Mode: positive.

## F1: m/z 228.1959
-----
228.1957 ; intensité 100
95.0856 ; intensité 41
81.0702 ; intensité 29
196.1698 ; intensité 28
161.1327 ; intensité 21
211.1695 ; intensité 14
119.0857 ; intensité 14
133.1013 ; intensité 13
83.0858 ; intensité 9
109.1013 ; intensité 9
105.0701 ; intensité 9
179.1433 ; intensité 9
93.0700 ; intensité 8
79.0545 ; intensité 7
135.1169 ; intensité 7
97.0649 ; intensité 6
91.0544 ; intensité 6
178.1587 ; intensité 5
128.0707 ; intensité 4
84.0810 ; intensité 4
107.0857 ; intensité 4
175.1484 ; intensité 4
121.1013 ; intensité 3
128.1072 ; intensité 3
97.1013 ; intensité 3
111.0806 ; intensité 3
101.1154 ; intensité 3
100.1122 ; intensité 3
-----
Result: Ion formula C13H26NO2+; adduct and structure open. Eluted at 8.6 min.
Peak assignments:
- m/z 79.0545 C6H7+
- m/z 81.0702 C6H9+
- m/z 83.0858 C6H11+
- m/z 84.0810 C5H10N+
- m/z 91.0544 C7H7+
- m/z 93.0700 C7H9+
- m/z 95.0856 C7H11+
- m/z 97.0649 C6H9O+
- m/z 97.1013 C7H13+
- m/z 100.1122 C6H14N+
- m/z 105.0701 C8H9+
- m/z 107.0857 C8H11+
- m/z 109.1013 C8H13+
- m/z 111.0806 C7H11O+
- m/z 119.0857 C9H11+
- m/z 121.1013 C9H13+
- m/z 128.0707 C6H10NO2+
- m/z 128.1072 C7H14NO+
- m/z 133.1013 C10H13+ loss of C3H13NO2
- m/z 135.1169 C10H15+ loss of C3H11NO2
- m/z 161.1327 C12H17+ loss of CH9NO2
- m/z 175.1484 C13H19+ loss of 2 H2O + NH3
- m/z 178.1587 C12H20N+ loss of CH6O2
- m/z 179.1433 C12H19O+ loss of CH7NO
- m/z 196.1698 C12H22NO+ loss of CH4O
- m/z 211.1695 C13H23O2+ loss of NH3
- m/z 228.1957 C13H26NO2+ precursor

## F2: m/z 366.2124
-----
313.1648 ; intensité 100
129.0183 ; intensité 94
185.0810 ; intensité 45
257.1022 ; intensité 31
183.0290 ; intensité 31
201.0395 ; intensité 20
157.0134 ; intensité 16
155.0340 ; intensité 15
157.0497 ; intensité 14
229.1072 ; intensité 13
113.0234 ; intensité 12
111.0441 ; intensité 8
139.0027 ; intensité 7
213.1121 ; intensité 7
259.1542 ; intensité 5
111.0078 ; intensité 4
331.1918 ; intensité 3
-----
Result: C16H32NO8+; most likely C16H28O8 as [M+NH4]+. No structure assigned. Eluted at 8.8 min.
Peak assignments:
- m/z 111.0078 C5H3O3+
- m/z 111.0441 C6H7O2+
- m/z 113.0234 C5H5O3+
- m/z 129.0183 C5H5O4+
- m/z 155.0340 C7H7O4+
- m/z 157.0134 C6H5O5+
- m/z 157.0497 C7H9O4+
- m/z 183.0290 C8H7O5+
- m/z 185.0810 C9H13O4+
- m/z 201.0395 C8H9O6+
- m/z 259.1542 C13H23O5+
- m/z 313.1648 C16H25O6+ loss of 2 H2O + NH3

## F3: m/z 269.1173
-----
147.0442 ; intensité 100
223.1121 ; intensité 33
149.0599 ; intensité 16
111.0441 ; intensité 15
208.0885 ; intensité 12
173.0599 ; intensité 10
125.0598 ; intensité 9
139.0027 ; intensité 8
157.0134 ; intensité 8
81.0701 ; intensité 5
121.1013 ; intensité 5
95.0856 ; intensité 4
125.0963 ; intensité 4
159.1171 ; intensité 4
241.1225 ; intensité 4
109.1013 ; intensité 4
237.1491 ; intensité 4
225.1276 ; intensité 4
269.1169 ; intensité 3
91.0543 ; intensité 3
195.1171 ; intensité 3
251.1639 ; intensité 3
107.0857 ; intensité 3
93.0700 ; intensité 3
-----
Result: Ion formula C17H17O3+; adduct and structure open. Eluted at 8.8 min.
Peak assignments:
- m/z 81.0701 C6H9+
- m/z 95.0856 C7H11+
- m/z 111.0441 C6H7O2+
- m/z 121.1013 C9H13+
- m/z 125.0598 C7H9O2+
- m/z 147.0442 C9H7O2+
- m/z 149.0599 C9H9O2+
- m/z 173.0599 C11H9O2+ loss of C6H8O
- m/z 208.0885 C15H12O+•
- m/z 223.1121 C16H15O+ loss of CH2O2
- m/z 241.1225 C16H17O2+ loss of CO
- m/z 269.1169 C17H17O3+ precursor

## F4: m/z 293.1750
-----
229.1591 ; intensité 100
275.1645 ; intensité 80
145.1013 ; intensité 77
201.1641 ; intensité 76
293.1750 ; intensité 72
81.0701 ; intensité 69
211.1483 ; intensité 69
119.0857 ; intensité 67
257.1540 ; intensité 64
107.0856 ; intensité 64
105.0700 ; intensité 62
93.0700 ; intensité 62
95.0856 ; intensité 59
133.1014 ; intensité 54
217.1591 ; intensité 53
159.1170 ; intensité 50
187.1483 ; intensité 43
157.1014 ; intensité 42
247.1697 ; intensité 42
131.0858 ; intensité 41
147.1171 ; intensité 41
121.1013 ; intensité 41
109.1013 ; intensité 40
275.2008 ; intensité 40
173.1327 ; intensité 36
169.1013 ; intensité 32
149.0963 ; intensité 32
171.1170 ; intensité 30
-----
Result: Ion formula C17H25O4+; adduct and structure open. Eluted at 8.7 min.
Peak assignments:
- m/z 81.0701 C6H9+
- m/z 93.0700 C7H9+
- m/z 95.0856 C7H11+
- m/z 105.0700 C8H9+
- m/z 107.0856 C8H11+
- m/z 109.1013 C8H13+
- m/z 119.0857 C9H11+
- m/z 121.1013 C9H13+
- m/z 131.0858 C10H11+
- m/z 133.1014 C10H13+
- m/z 145.1013 C11H13+
- m/z 147.1171 C11H15+
- m/z 149.0963 C10H13O+
- m/z 157.1014 C12H13+
- m/z 159.1170 C12H15+
- m/z 171.1170 C13H15+
- m/z 173.1327 C13H17+
- m/z 187.1483 C14H19+
- m/z 201.1641 C15H21+ loss of C2H4O4
- m/z 211.1483 C16H19+ loss of CH6O4
- m/z 217.1591 C15H21O+ loss of C2H4O3
- m/z 229.1591 C16H21O+ loss of CH2O2 + H2O
- m/z 247.1697 C16H23O2+ loss of CH2O2
- m/z 257.1540 C17H21O2+ loss of 2 H2O
- m/z 275.1645 C17H23O3+ loss of H2O
- m/z 293.1750 C17H25O4+ precursor

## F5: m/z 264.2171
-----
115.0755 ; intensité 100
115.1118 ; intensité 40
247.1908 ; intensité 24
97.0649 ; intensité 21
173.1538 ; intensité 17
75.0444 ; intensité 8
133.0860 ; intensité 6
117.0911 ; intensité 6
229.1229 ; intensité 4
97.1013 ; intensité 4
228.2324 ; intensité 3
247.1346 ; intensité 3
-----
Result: C13H30NO4+; most likely C13H26O4 as [M+NH4]+. No structure assigned. Eluted at 8.8 min.
Peak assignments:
- m/z 75.0444 C3H7O2+
- m/z 97.0649 C6H9O+
- m/z 97.1013 C7H13+
- m/z 115.0755 C6H11O2+
- m/z 115.1118 C7H15O+
- m/z 117.0911 C6H13O2+
- m/z 133.0860 C6H13O3+
- m/z 173.1538 C10H21O2+ loss of C3H9NO2
- m/z 247.1908 C13H27O4+ loss of NH3

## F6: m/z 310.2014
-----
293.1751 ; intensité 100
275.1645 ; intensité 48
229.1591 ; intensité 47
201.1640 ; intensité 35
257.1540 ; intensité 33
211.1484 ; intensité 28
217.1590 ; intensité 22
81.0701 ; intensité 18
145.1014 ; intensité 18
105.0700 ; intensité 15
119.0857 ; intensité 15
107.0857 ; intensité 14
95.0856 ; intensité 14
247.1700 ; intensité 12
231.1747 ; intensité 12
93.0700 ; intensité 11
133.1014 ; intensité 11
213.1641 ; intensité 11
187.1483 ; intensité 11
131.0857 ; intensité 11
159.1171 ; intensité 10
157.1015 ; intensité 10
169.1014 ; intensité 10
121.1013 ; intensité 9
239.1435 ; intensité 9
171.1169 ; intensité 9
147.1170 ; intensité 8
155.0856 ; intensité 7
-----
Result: C17H28NO4+; most likely C17H24O4 as [M+NH4]+. No structure assigned. Eluted at 8.7 min.
Peak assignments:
- m/z 81.0701 C6H9+
- m/z 93.0700 C7H9+
- m/z 95.0856 C7H11+
- m/z 105.0700 C8H9+
- m/z 107.0857 C8H11+
- m/z 119.0857 C9H11+
- m/z 121.1013 C9H13+
- m/z 131.0857 C10H11+
- m/z 133.1014 C10H13+
- m/z 145.1014 C11H13+
- m/z 147.1170 C11H15+
- m/z 155.0856 C12H11+
- m/z 157.1015 C12H13+
- m/z 159.1171 C12H15+
- m/z 169.1014 C13H13+
- m/z 187.1483 C14H19+
- m/z 201.1640 C15H21+
- m/z 211.1484 C16H19+ loss of CH9NO4
- m/z 213.1641 C16H21+ loss of CH7NO4
- m/z 217.1590 C15H21O+ loss of C2H7NO3
- m/z 229.1591 C16H21O+ loss of CH7NO3
- m/z 231.1747 C16H23O+ loss of CH5NO3
- m/z 239.1435 C17H19O+ loss of H9NO3
- m/z 247.1700 C16H23O2+ loss of CH5NO2
- m/z 257.1540 C17H21O2+ loss of 2 H2O + NH3
- m/z 275.1645 C17H23O3+ loss of H2O + NH3
- m/z 293.1751 C17H25O4+ loss of NH3

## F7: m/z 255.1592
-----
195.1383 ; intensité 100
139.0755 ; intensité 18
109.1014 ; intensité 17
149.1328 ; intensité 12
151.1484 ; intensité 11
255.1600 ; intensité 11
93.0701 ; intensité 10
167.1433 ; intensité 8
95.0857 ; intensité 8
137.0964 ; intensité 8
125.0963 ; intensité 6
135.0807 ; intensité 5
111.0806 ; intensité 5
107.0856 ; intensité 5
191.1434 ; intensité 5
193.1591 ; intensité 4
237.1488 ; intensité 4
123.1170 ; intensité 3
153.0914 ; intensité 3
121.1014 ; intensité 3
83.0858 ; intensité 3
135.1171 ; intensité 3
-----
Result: Ion formula C14H23O4+; adduct and structure open. Eluted at 8.6 min.
Peak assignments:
- m/z 93.0701 C7H9+
- m/z 95.0857 C7H11+
- m/z 107.0856 C8H11+
- m/z 109.1014 C8H13+
- m/z 111.0806 C7H11O+
- m/z 125.0963 C8H13O+
- m/z 135.0807 C9H11O+
- m/z 137.0964 C9H13O+
- m/z 139.0755 C8H11O2+
- m/z 149.1328 C11H17+
- m/z 151.1484 C11H19+
- m/z 167.1433 C11H19O+ loss of C3H4O3
- m/z 191.1434 C13H19O+ loss of CH2O2 + H2O
- m/z 193.1591 C13H21O+ loss of CH2O3
- m/z 195.1383 C12H19O2+ loss of C2H4O2
- m/z 255.1600 C14H23O4+ precursor

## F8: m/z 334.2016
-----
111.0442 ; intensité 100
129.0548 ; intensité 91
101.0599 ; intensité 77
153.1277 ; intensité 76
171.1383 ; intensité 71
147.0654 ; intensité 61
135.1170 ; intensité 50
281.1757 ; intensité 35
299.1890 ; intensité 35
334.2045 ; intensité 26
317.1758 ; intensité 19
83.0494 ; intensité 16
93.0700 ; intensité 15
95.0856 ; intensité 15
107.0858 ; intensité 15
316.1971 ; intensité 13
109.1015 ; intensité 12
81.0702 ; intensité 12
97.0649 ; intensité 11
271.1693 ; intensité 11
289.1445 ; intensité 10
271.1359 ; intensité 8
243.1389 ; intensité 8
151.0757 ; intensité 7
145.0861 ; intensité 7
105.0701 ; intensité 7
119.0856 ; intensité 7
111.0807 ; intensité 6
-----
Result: Ion formula C19H28NO4+; adduct and structure open. Eluted at 8.7 min.
Peak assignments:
- m/z 81.0702 C6H9+
- m/z 83.0494 C5H7O+
- m/z 93.0700 C7H9+
- m/z 95.0856 C7H11+
- m/z 97.0649 C6H9O+
- m/z 101.0599 C5H9O2+
- m/z 105.0701 C8H9+
- m/z 107.0858 C8H11+
- m/z 109.1015 C8H13+
- m/z 111.0442 C6H7O2+
- m/z 111.0807 C7H11O+
- m/z 119.0856 C9H11+
- m/z 129.0548 C6H9O3+
- m/z 135.1170 C10H15+
- m/z 145.0861 C7H13O3+
- m/z 147.0654 C6H11O4+
- m/z 151.0757 C9H11O2+
- m/z 153.1277 C10H17O+
- m/z 171.1383 C10H19O2+
- m/z 243.1389 C16H19O2+ loss of C3H9NO2
- m/z 271.1693 C18H23O2+ loss of CH5NO2
- m/z 281.1757 C16H25O4+ loss of C3H3N
- m/z 289.1445 C17H21O4+ loss of C2H7N
- m/z 299.1890 C19H25NO2+•
- m/z 317.1758 C19H25O4+ loss of NH3
- m/z 334.2045 C19H28NO4+ precursor

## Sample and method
Source given for the study: environmental samples
Acquired on: Q Exactive
Study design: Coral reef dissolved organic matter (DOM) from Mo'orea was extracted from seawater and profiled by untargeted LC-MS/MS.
Setting: coral reef, Mo'orea
Method: Q Exactive LC-MS/MS, PPL extract
Material: seawater DOM (PPL extract)
Project: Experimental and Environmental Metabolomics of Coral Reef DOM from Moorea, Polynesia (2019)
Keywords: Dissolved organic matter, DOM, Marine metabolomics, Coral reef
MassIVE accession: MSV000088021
